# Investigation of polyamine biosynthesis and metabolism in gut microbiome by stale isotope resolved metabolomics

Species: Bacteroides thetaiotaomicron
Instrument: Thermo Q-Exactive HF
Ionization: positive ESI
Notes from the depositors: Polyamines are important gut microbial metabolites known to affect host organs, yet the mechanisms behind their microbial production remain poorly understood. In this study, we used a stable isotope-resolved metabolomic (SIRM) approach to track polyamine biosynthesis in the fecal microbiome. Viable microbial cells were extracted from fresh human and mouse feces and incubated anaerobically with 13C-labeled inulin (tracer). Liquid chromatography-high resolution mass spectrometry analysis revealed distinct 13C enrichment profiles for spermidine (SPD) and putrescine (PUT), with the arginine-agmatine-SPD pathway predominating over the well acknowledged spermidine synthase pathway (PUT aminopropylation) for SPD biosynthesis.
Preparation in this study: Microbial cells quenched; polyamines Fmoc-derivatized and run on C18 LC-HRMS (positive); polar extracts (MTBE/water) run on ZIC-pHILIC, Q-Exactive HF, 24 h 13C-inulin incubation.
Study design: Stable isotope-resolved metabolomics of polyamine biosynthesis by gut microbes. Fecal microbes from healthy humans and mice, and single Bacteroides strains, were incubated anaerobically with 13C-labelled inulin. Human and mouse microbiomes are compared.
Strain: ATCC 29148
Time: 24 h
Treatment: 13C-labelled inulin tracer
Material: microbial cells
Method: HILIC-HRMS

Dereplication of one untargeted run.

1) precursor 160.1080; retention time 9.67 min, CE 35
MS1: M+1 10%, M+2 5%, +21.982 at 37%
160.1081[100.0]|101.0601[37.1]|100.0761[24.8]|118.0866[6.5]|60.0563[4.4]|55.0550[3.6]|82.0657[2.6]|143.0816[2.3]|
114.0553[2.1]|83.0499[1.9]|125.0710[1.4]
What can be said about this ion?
C6H14N3O2+; most likely C6H13N3O2 as [M+H]+. No structure assigned. Estimated probability 0.95.
Peak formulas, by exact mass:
160.1081 = C6H14N3O2+ precursor
143.0816 = C6H11N2O2+
118.0866 = C5H12NO2+
114.0553 = C5H8NO2+
101.0601 = C5H9O2+
100.0761 = C5H10NO+
83.0499 = C5H7O+
82.0657 = C5H8N+
55.0550 = C4H7+
Ranked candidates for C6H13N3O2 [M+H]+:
delta-guanidinovaleric acid, N=C(N)NCCCCC(=O)O, p=0.31
other, p=0.69

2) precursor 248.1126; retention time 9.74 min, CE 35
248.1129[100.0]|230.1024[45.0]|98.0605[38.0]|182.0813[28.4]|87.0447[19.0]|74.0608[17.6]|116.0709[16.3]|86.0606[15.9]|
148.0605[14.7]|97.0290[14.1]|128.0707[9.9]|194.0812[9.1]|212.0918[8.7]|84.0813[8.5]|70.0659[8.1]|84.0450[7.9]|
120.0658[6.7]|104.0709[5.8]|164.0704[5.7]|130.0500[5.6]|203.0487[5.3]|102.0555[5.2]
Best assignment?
Ion formula C10H18NO6+; adduct and structure open. Estimated probability 1.00.
Peak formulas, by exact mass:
248.1129 = C10H18NO6+ precursor
230.1024 = C10H16NO5+
212.0918 = C10H14NO4+
194.0812 = C10H12NO3+
182.0813 = C9H12NO3+
164.0704 = C9H10NO2+
148.0605 = C5H10NO4+
130.0500 = C5H8NO3+
128.0707 = C6H10NO2+
120.0658 = C4H10NO3+
116.0709 = C5H10NO2+
104.0709 = C4H10NO2+
102.0555 = C4H8NO2+
98.0605 = C5H8NO+
97.0290 = C5H5O2+
87.0447 = C4H7O2+
86.0606 = C4H8NO+
84.0813 = C5H10N+
84.0450 = C4H6NO+
74.0608 = C3H8NO+
70.0659 = C4H8N+

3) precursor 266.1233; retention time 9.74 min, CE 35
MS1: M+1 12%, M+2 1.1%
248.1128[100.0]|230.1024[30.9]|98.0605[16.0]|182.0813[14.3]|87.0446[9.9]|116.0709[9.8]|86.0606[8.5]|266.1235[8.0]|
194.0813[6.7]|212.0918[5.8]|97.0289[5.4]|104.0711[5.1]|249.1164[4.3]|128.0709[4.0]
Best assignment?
Level 3: related to the [M+H]+ ion of a known compound, O=CC(NCC(O)CO)C(O)C(O)C(O)CO, with +C (+12.0000 Da). Likely C10H19NO7, observed as [M+H]+. The link is tentative.
Peak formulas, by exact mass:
266.1235 = C10H20NO7+ precursor
248.1128 = C10H18NO6+
230.1024 = C10H16NO5+
212.0918 = C10H14NO4+
194.0813 = C10H12NO3+
182.0813 = C9H12NO3+
128.0709 = C6H10NO2+
116.0709 = C5H10NO2+
104.0711 = C4H10NO2+
98.0605 = C5H8NO+
97.0289 = C5H5O2+
86.0606 = C4H8NO+

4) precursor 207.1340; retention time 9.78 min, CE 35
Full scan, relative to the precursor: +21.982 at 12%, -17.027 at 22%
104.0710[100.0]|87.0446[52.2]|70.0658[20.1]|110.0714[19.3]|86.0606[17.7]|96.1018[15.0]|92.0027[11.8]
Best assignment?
Ion formula C8H19N2O4+; adduct and structure open. Estimated probability 1.00.
Peak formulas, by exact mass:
104.0710 = C4H10NO2+
87.0446 = C4H7O2+
86.0606 = C4H8NO+
70.0658 = C4H8N+

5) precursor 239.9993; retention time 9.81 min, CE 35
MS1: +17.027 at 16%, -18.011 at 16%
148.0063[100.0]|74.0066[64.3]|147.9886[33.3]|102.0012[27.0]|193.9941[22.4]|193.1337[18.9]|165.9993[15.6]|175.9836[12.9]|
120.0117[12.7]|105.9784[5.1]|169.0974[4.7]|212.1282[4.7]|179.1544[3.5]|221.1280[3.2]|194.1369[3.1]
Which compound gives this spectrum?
Ion formula probably C6H10NO5S2+. Estimated probability 0.63.
Peak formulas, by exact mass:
193.9941 = C5H8NO3S2+
175.9836 = C5H6NO2S2+
165.9993 = C4H8NO2S2+
148.0063 = C4H6NO3S+
147.9886 = C4H6NOS2+
120.0117 = C3H6NO2S+
105.9784 = C2H4NS2+
102.0012 = C3H4NOS+
74.0066 = C2H4NS+

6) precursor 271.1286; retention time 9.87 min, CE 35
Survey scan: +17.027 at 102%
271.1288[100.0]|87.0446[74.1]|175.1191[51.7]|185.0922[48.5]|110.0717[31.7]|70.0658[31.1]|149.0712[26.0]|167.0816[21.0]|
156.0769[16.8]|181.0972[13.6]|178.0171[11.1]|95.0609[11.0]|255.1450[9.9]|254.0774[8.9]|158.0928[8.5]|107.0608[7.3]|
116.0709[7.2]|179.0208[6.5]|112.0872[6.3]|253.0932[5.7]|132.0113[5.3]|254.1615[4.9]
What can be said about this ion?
Ion formula C12H19N2O5+; adduct and structure open. Another ion of the same compound would help confirm this. Estimated probability 0.97.
Peak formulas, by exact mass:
271.1288 = C12H19N2O5+ precursor
185.0922 = C8H13N2O3+
181.0972 = C9H13N2O2+
167.0816 = C8H11N2O2+
149.0712 = C8H9N2O+
116.0709 = C5H10NO2+
107.0608 = C6H7N2+
95.0609 = C5H7N2+
87.0446 = C4H7O2+
70.0658 = C4H8N+

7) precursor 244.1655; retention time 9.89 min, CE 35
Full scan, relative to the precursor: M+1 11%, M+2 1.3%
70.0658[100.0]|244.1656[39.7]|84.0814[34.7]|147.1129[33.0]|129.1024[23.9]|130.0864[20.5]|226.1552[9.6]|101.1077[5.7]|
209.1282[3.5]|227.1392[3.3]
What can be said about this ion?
Ion formula C11H22N3O3+; adduct and structure open. Likely class: Carboxylic acids and derivatives. Estimated probability 1.00.
Peak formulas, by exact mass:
244.1656 = C11H22N3O3+ precursor
226.1552 = C11H20N3O2+
147.1129 = C6H15N2O2+
130.0864 = C6H12NO2+
129.1024 = C6H13N2O+
101.1077 = C5H13N2+
84.0814 = C5H10N+
70.0658 = C4H8N+

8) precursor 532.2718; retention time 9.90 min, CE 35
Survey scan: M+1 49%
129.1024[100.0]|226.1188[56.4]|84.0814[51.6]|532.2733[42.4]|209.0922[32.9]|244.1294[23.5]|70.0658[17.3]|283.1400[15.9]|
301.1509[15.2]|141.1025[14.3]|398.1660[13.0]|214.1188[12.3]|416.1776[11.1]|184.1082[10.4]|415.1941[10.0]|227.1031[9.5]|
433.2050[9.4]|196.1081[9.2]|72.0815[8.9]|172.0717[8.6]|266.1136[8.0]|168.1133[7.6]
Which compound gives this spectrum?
C21H38N7O9+; most likely C21H37N7O9 as [M+H]+. No structure assigned. Estimated probability 0.97.
Peak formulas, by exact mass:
532.2733 = C21H38N7O9+ precursor
433.2050 = C16H29N6O8+
416.1776 = C16H26N5O8+
415.1941 = C16H27N6O7+
266.1136 = C12H16N3O4+
244.1294 = C10H18N3O4+
227.1031 = C10H15N2O4+
226.1188 = C10H16N3O3+
214.1188 = C9H16N3O3+
209.0922 = C10H13N2O3+
196.1081 = C9H14N3O2+
184.1082 = C8H14N3O2+
172.0717 = C6H10N3O3+
168.1133 = C8H14N3O+
141.1025 = C7H13N2O+
129.1024 = C6H13N2O+
84.0814 = C5H10N+
72.0815 = C4H10N+
70.0658 = C4H8N+
Ranked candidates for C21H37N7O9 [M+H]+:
CC(C)C(NC(=O)C(CC(N)=O)NC(=O)CNC(=O)C(CCCCN)NC(=O)C(N)CC(=O)O)C(=O)O (in silico), p=0.14
other, p=0.86

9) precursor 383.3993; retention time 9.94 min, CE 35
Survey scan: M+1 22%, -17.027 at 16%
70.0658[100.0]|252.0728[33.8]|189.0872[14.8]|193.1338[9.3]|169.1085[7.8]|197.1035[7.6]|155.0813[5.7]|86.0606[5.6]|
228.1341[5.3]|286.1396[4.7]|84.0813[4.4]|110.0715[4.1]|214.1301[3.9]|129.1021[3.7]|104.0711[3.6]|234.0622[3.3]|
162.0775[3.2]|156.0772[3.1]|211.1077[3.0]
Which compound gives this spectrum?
Ion formula C24H51N2O+; adduct and structure open. Another ion of the same compound would help confirm this. Estimated probability 0.93.
Peak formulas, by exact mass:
86.0606 = C4H8NO+
84.0813 = C5H10N+
70.0658 = C4H8N+

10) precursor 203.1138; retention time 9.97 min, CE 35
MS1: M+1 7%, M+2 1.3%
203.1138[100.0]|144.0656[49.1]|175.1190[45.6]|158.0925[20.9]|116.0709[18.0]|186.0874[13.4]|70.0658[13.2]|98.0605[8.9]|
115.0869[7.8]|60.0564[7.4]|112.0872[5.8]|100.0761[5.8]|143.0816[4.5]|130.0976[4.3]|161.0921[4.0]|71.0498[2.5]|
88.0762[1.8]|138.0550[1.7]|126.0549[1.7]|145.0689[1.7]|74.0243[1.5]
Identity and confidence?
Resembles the [M+H]+ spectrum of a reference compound (CCC(=O)NC(CCCN=C(N)N)C(=O)O, m/z 231.1452); the precursor differs by -C2H4. Likely C7H14N4O3, observed as [M+H]+.
Peak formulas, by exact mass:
203.1138 = C7H15N4O3+ precursor
186.0874 = C7H12N3O3+
175.1190 = C6H15N4O2+
161.0921 = C6H13N2O3+
158.0925 = C6H12N3O2+
144.0656 = C6H10NO3+
143.0816 = C6H11N2O2+
130.0976 = C5H12N3O+
126.0549 = C6H8NO2+
116.0709 = C5H10NO2+
115.0869 = C5H11N2O+
112.0872 = C5H10N3+
100.0761 = C5H10NO+
98.0605 = C5H8NO+
88.0762 = C4H10NO+
74.0243 = C2H4NO2+
71.0498 = C4H7O+
70.0658 = C4H8N+

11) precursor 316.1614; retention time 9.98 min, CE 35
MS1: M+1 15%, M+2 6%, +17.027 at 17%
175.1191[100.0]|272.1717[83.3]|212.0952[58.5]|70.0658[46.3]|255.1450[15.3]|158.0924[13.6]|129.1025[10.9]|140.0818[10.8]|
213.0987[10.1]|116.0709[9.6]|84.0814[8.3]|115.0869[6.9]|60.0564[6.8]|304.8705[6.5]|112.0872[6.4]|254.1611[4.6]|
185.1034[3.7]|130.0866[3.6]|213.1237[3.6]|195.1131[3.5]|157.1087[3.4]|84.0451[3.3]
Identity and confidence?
C12H22N5O5+; most likely C12H21N5O5 as [M+H]+. No structure assigned. Estimated probability 0.98.
Peak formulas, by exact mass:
272.1717 = C11H22N5O3+
255.1450 = C11H19N4O3+
254.1611 = C11H20N5O2+
175.1191 = C6H15N4O2+
158.0924 = C6H12N3O2+
140.0818 = C6H10N3O+
129.1025 = C6H13N2O+
116.0709 = C5H10NO2+
115.0869 = C5H11N2O+
112.0872 = C5H10N3+
84.0814 = C5H10N+
70.0658 = C4H8N+
Ranked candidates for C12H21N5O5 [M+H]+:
NC(N)=NCCCC(NC(=O)C1CCCN1C(=O)O)C(=O)O (in silico), p=0.15
other, p=0.85

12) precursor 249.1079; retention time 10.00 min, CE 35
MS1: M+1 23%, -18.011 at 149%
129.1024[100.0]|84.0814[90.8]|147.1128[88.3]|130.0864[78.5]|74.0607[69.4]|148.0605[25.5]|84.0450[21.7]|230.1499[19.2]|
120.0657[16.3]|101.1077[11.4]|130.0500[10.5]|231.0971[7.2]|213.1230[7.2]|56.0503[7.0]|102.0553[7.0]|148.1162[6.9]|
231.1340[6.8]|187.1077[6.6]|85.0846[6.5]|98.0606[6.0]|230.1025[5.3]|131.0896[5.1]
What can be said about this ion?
C9H17N2O6+; most likely C9H16N2O6 as [M+H]+. No structure assigned. Estimated probability 1.00.
Peak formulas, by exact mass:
187.1077 = C8H15N2O3+
148.0605 = C5H10NO4+
147.1128 = C6H15N2O2+
130.0864 = C6H12NO2+
130.0500 = C5H8NO3+
129.1024 = C6H13N2O+
120.0657 = C4H10NO3+
102.0553 = C4H8NO2+
101.1077 = C5H13N2+
98.0606 = C5H8NO+
84.0814 = C5H10N+
84.0450 = C4H6NO+
74.0607 = C3H8NO+
56.0503 = C3H6N+
Ranked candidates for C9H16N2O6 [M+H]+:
Thr-Glu, CC(O)C(N)C(=O)NC(CCC(=O)O)C(=O)O, p=0.12
gamma-glutamylthreonine, CC(O)C(NC(=O)CCC(N)C(=O)O)C(=O)O, p=0.03
other, p=0.85

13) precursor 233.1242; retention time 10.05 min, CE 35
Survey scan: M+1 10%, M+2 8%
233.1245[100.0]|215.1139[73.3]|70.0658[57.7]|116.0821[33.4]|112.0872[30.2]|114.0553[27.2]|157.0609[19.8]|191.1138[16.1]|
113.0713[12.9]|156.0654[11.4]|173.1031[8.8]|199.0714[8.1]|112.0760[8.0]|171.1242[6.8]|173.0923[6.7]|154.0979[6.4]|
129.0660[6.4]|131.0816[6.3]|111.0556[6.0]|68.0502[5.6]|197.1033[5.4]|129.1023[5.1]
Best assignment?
C8H17N4O4+; most likely C8H16N4O4 as [M+H]+. No structure assigned. Likely class: Carboxylic acids and derivatives. Estimated probability 0.99.
Peak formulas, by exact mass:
233.1245 = C8H17N4O4+ precursor
215.1139 = C8H15N4O3+
197.1033 = C8H13N4O2+
191.1138 = C6H15N4O3+
173.1031 = C6H13N4O2+
173.0923 = C7H13N2O3+
171.1242 = C7H15N4O+
157.0609 = C6H9N2O3+
156.0654 = C7H10NO3+
154.0979 = C7H12N3O+
131.0816 = C5H11N2O2+
129.1023 = C6H13N2O+
129.0660 = C5H9N2O2+
116.0821 = C4H10N3O+
114.0553 = C5H8NO2+
113.0713 = C5H9N2O+
112.0872 = C5H10N3+
112.0760 = C6H10NO+
111.0556 = C5H7N2O+
70.0658 = C4H8N+
68.0502 = C4H6N+

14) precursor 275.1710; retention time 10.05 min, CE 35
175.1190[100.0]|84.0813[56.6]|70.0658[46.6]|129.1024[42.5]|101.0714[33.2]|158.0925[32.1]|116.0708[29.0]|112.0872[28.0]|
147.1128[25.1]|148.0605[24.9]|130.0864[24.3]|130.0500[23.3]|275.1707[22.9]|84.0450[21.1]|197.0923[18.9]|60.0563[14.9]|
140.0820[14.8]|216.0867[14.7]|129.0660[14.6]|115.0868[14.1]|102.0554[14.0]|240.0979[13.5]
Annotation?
Ion formula C11H23N4O4+; adduct and structure open. Another ion of the same compound would help confirm this. Estimated probability 0.96.
Peak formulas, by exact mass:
275.1707 = C11H23N4O4+ precursor
197.0923 = C9H13N2O3+
175.1190 = C6H15N4O2+
158.0925 = C6H12N3O2+
148.0605 = C5H10NO4+
147.1128 = C6H15N2O2+
140.0820 = C6H10N3O+
130.0864 = C6H12NO2+
130.0500 = C5H8NO3+
129.1024 = C6H13N2O+
129.0660 = C5H9N2O2+
116.0708 = C5H10NO2+
115.0868 = C5H11N2O+
112.0872 = C5H10N3+
102.0554 = C4H8NO2+
101.0714 = C4H9N2O+
84.0813 = C5H10N+
84.0450 = C4H6NO+
70.0658 = C4H8N+

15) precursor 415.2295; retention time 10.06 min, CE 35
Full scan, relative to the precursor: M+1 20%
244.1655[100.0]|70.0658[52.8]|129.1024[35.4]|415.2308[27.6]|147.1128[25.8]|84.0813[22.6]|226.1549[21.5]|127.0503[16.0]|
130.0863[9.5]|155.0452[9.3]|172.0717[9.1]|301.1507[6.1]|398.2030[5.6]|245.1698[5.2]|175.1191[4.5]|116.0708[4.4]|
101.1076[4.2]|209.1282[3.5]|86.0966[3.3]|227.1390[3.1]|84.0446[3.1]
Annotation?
C17H31N6O6+; most likely C17H30N6O6 as [M+H]+. No structure assigned. Estimated probability 0.99.
Peak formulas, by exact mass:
415.2308 = C17H31N6O6+ precursor
301.1507 = C12H21N4O5+
244.1655 = C11H22N3O3+
226.1549 = C11H20N3O2+
175.1191 = C6H15N4O2+
172.0717 = C6H10N3O3+
155.0452 = C6H7N2O3+
147.1128 = C6H15N2O2+
130.0863 = C6H12NO2+
129.1024 = C6H13N2O+
127.0503 = C5H7N2O2+
116.0708 = C5H10NO2+
101.1076 = C5H13N2+
84.0813 = C5H10N+
70.0658 = C4H8N+
Ranked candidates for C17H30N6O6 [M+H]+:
NCCCCC(NC(=O)C1CCCN1C(=O)C(CC(N)=O)NC(=O)CN)C(=O)O (in silico), p=0.11
other, p=0.89

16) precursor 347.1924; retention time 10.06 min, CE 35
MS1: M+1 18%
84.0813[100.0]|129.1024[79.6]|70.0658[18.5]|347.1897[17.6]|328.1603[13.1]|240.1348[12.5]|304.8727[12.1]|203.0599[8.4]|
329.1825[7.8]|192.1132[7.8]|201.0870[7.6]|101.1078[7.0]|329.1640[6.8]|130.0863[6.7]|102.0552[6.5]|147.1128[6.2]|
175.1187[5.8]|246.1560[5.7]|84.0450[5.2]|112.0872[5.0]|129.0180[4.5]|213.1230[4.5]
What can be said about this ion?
C14H27N4O6+; most likely C14H26N4O6 as [M+H]+. No structure assigned. Estimated probability 0.97.
Peak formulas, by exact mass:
347.1897 = C14H27N4O6+ precursor
329.1825 = C14H25N4O5+
240.1348 = C11H18N3O3+
213.1230 = C10H17N2O3+
201.0870 = C8H13N2O4+
175.1187 = C6H15N4O2+
147.1128 = C6H15N2O2+
130.0863 = C6H12NO2+
129.1024 = C6H13N2O+
129.0180 = C5H5O4+
112.0872 = C5H10N3+
102.0552 = C4H8NO2+
101.1078 = C5H13N2+
84.0813 = C5H10N+
84.0450 = C4H6NO+
70.0658 = C4H8N+

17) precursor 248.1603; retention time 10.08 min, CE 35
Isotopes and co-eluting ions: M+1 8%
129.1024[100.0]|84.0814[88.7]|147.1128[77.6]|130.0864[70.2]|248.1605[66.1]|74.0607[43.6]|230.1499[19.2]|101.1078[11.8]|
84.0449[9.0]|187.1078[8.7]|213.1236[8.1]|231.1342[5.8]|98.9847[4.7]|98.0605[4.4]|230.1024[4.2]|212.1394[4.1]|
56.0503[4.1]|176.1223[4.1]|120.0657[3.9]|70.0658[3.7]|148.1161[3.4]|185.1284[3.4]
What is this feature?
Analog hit: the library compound | NC(CCCCNC(=O)CCC(N)C(=O)O)C(=O)O | [M+H]+ | delta -27.9949 | -CO. Likely C10H21N3O4, observed as [M+H]+. Treat the relationship as a lead only.
Peak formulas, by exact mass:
248.1605 = C10H22N3O4+ precursor
231.1342 = C10H19N2O4+
230.1499 = C10H20N3O3+
213.1236 = C10H17N2O3+
187.1078 = C8H15N2O3+
185.1284 = C9H17N2O2+
147.1128 = C6H15N2O2+
130.0864 = C6H12NO2+
129.1024 = C6H13N2O+
120.0657 = C4H10NO3+
101.1078 = C5H13N2+
84.0814 = C5H10N+
84.0449 = C4H6NO+
74.0607 = C3H8NO+
70.0658 = C4H8N+
56.0503 = C3H6N+

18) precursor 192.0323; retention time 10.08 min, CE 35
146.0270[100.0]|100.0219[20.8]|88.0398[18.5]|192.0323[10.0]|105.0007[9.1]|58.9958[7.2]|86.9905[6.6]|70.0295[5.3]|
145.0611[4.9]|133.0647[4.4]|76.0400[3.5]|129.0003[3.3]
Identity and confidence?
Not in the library, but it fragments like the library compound (O=C(O)CC(NCCS)C(=O)O) offset by -2.0157 = -H2. Formula C6H9NO4S, [M+H]+. Probably two fewer hydrogens (one more ring or double bond); the site is not known. The scaffold is a hypothesis.
Peak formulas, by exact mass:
192.0323 = C6H10NO4S+ precursor
146.0270 = C5H8NO2S+
129.0003 = C5H5O2S+
105.0007 = C3H5O2S+
100.0219 = C4H6NS+
88.0398 = C3H6NO2+
86.9905 = C3H3OS+
58.9958 = C2H3S+

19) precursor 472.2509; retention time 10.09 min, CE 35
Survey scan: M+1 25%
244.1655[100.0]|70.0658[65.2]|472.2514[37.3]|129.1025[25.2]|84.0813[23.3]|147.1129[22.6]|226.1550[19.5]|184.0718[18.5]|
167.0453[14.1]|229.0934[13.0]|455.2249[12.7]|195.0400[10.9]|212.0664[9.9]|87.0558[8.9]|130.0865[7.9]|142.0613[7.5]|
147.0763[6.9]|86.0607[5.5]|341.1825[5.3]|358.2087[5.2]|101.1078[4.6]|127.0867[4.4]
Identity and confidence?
C19H34N7O7+; most likely C19H33N7O7 as [M+H]+. No structure assigned. Estimated probability 1.00.
Peak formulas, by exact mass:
472.2514 = C19H34N7O7+ precursor
455.2249 = C19H31N6O7+
358.2087 = C15H28N5O5+
341.1825 = C15H25N4O5+
244.1655 = C11H22N3O3+
229.0934 = C8H13N4O4+
226.1550 = C11H20N3O2+
212.0664 = C8H10N3O4+
195.0400 = C8H7N2O4+
184.0718 = C7H10N3O3+
167.0453 = C7H7N2O3+
147.1129 = C6H15N2O2+
147.0763 = C5H11N2O3+
142.0613 = C5H8N3O2+
130.0865 = C6H12NO2+
129.1025 = C6H13N2O+
127.0867 = C6H11N2O+
101.1078 = C5H13N2+
87.0558 = C3H7N2O+
86.0607 = C4H8NO+
84.0813 = C5H10N+
70.0658 = C4H8N+
Ranked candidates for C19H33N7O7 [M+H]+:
NCCCCC(NC(=O)C1CCCN1C(=O)C(CC(N)=O)NC(=O)C(N)CC(N)=O)C(=O)O (in silico), p=0.19
other, p=0.81

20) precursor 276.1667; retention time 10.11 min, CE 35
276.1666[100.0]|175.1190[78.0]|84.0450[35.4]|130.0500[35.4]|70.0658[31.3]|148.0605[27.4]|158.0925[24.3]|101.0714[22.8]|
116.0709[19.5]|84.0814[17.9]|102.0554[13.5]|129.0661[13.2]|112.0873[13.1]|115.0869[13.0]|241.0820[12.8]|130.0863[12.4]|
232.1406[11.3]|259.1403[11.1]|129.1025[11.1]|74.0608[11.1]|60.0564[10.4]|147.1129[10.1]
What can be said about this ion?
C10H22N5O4+; most likely C10H21N5O4 as [M+H]+. No structure assigned. Likely class: Carboxylic acids and derivatives. Estimated probability 0.99.
Peak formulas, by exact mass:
276.1666 = C10H22N5O4+ precursor
259.1403 = C10H19N4O4+
232.1406 = C8H18N5O3+
175.1190 = C6H15N4O2+
158.0925 = C6H12N3O2+
148.0605 = C5H10NO4+
147.1129 = C6H15N2O2+
130.0863 = C6H12NO2+
130.0500 = C5H8NO3+
129.1025 = C6H13N2O+
129.0661 = C5H9N2O2+
116.0709 = C5H10NO2+
115.0869 = C5H11N2O+
112.0873 = C5H10N3+
102.0554 = C4H8NO2+
101.0714 = C4H9N2O+
84.0814 = C5H10N+
84.0450 = C4H6NO+
74.0608 = C3H8NO+
70.0658 = C4H8N+
Ranked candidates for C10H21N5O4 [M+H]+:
Arginylthreonine, CC(O)C(NC(=O)C(N)CCCNC(=N)N)C(=O)O, p=0.23
CC(O)C(N)C(=O)NC(CCCN=C(N)N)C(=O)O, p=0.18
other, p=0.59

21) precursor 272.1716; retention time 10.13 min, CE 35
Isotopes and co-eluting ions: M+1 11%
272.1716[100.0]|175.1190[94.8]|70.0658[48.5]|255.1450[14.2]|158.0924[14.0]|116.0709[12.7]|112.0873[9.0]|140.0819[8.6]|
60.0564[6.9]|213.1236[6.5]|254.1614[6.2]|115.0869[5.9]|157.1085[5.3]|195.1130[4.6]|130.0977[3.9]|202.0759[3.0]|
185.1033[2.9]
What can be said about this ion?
C11H21N5O3, [M+H]+: Prolylarginine or an isomer (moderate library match). N=C(N)NCCCC(NC(=O)C1CCCN1)C(=O)O.
Peak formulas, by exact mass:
272.1716 = C11H22N5O3+ precursor
255.1450 = C11H19N4O3+
254.1614 = C11H20N5O2+
213.1236 = C10H17N2O3+
195.1130 = C10H15N2O2+
175.1190 = C6H15N4O2+
158.0924 = C6H12N3O2+
157.1085 = C6H13N4O+
140.0819 = C6H10N3O+
116.0709 = C5H10NO2+
115.0869 = C5H11N2O+
112.0873 = C5H10N3+
70.0658 = C4H8N+

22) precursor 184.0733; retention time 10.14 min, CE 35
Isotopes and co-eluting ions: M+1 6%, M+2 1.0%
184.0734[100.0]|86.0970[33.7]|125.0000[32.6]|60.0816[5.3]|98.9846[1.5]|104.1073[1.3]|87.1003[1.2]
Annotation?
Ion formula C5H15NO4P+; adduct and structure open. Estimated probability 1.00.
Peak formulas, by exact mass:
184.0734 = C5H15NO4P+ precursor
125.0000 = C2H6O4P+
98.9846 = H4O4P+
86.0970 = C5H12N+
60.0816 = C3H10N+

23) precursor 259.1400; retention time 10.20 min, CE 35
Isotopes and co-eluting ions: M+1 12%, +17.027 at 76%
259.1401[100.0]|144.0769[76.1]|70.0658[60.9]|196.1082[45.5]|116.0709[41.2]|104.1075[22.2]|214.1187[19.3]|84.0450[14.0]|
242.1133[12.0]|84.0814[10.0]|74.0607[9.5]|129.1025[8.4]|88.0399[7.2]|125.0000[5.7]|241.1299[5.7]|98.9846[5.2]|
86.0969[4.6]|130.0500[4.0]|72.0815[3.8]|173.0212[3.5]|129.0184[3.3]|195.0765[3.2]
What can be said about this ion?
C10H19N4O4+; most likely C10H18N4O4 as [M+H]+. No structure assigned. Estimated probability 0.98.
Peak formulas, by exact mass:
259.1401 = C10H19N4O4+ precursor
242.1133 = C10H16N3O4+
241.1299 = C10H17N4O3+
214.1187 = C9H16N3O3+
196.1082 = C9H14N3O2+
195.0765 = C9H11N2O3+
144.0769 = C5H10N3O2+
130.0500 = C5H8NO3+
129.1025 = C6H13N2O+
129.0184 = C5H5O4+
116.0709 = C5H10NO2+
104.1075 = C5H14NO+
88.0399 = C3H6NO2+
86.0969 = C5H12N+
84.0814 = C5H10N+
84.0450 = C4H6NO+
74.0607 = C3H8NO+
72.0815 = C4H10N+
70.0658 = C4H8N+

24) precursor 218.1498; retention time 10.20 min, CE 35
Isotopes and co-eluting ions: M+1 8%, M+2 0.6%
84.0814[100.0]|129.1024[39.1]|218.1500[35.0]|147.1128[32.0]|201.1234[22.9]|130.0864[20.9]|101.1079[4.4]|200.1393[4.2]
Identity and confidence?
Ion formula C9H20N3O3+; adduct and structure open. Estimated probability 1.00.
Peak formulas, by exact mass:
218.1500 = C9H20N3O3+ precursor
201.1234 = C9H17N2O3+
200.1393 = C9H18N3O2+
147.1128 = C6H15N2O2+
130.0864 = C6H12NO2+
129.1024 = C6H13N2O+
101.1079 = C5H13N2+
84.0814 = C5H10N+

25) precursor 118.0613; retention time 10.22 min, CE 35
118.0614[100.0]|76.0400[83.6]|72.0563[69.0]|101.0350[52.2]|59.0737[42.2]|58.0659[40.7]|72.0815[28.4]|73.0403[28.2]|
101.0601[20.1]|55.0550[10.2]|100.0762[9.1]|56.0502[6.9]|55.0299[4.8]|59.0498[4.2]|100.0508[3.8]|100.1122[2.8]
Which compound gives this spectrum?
C3H8N3O2+; most likely C3H7N3O2 as [M+H]+. No structure assigned. Likely class: Carboxylic acids and derivatives. Estimated probability 0.98.
Peak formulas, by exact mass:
118.0614 = C3H8N3O2+ precursor
101.0350 = C3H5N2O2+
100.0508 = C3H6N3O+
76.0400 = C2H6NO2+
73.0403 = C2H5N2O+
55.0299 = C2H3N2+
